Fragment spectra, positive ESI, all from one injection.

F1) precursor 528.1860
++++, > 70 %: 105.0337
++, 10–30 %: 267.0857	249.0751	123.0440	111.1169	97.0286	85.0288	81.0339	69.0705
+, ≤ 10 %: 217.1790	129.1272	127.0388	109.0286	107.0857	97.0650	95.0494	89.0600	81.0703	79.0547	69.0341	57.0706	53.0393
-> C27H30NO10+; most likely C27H26O10 as [M+NH4]+. No structure assigned. (p = 0.99). Collision energy 27.5.
Annotated peaks: m/z 69.0341 C4H5O+; m/z 69.0705 C5H9+; m/z 79.0547 C6H7+; m/z 81.0339 C5H5O+; m/z 81.0703 C6H9+; m/z 85.0288 C4H5O2+; m/z 89.0600 C4H9O2+; m/z 95.0494 C6H7O+; m/z 97.0286 C5H5O2+; m/z 105.0337 C7H5O+; m/z 109.0286 C6H5O2+; m/z 111.1169 C8H15+; m/z 123.0440 C7H7O2+; m/z 127.0388 C6H7O3+; m/z 129.1272 C8H17O+; m/z 249.0751 C13H13O5+; m/z 267.0857 C13H15O6+
Structure candidates for C27H26O10 [M+NH4]+, most likely first: O=C(OCC1OC(Oc2ccccc2COC(=O)c2ccccc2O)C(O)C(O)C1O)c1ccccc1 (in silico), p=0.09; O=C(OCc1cc(O)ccc1OC1OC(COC(=O)c2ccccc2)C(O)C(O)C1O)c1ccccc1 (in silico), p=0.05; not listed, p=0.86

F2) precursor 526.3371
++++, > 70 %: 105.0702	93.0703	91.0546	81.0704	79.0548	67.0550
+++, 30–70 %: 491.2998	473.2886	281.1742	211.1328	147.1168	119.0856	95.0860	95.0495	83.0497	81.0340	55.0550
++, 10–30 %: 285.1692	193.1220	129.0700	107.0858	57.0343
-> C28H48NO8+; most likely C28H44O8 as [M+NH4]+. No structure assigned. (p = 0.99). Collision energy 27.5.
Annotated peaks: m/z 55.0550 C4H7+; m/z 57.0343 C3H5O+; m/z 67.0550 C5H7+; m/z 79.0548 C6H7+; m/z 81.0340 C5H5O+; m/z 81.0704 C6H9+; m/z 83.0497 C5H7O+; m/z 91.0546 C7H7+; m/z 93.0703 C7H9+; m/z 95.0495 C6H7O+; m/z 95.0860 C7H11+; m/z 105.0702 C8H9+; m/z 107.0858 C8H11+; m/z 119.0856 C9H11+; m/z 129.0700 C10H9+; m/z 147.1168 C11H15+; m/z 193.1220 C12H17O2+; m/z 211.1328 C12H19O3+; m/z 281.1742 C16H25O4+; m/z 285.1692 C15H25O5+; m/z 473.2886 C28H41O6+ (loss of 2 H2O + NH3); m/z 491.2998 C28H43O7+ (loss of H2O + NH3)

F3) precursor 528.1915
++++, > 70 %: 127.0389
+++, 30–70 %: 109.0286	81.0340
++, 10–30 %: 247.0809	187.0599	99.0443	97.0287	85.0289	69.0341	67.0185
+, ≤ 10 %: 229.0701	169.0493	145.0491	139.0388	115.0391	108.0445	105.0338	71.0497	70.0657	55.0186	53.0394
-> C20H34NO15+; most likely C20H30O15 as [M+NH4]+. No structure assigned. (p = 0.97). Collision energy 27.5.
Annotated peaks: m/z 53.0394 C4H5+; m/z 67.0185 C4H3O+; m/z 69.0341 C4H5O+; m/z 71.0497 C4H7O+; m/z 81.0340 C5H5O+; m/z 85.0289 C4H5O2+; m/z 97.0287 C5H5O2+; m/z 99.0443 C5H7O2+; m/z 105.0338 C7H5O+; m/z 109.0286 C6H5O2+; m/z 127.0389 C6H7O3+; m/z 139.0388 C7H7O3+; m/z 169.0493 C8H9O4+; m/z 187.0599 C8H11O5+; m/z 229.0701 C10H13O6+; m/z 247.0809 C10H15O7+

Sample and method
Source given for the study: Prunus persica
MS platform: Q Exactive
Data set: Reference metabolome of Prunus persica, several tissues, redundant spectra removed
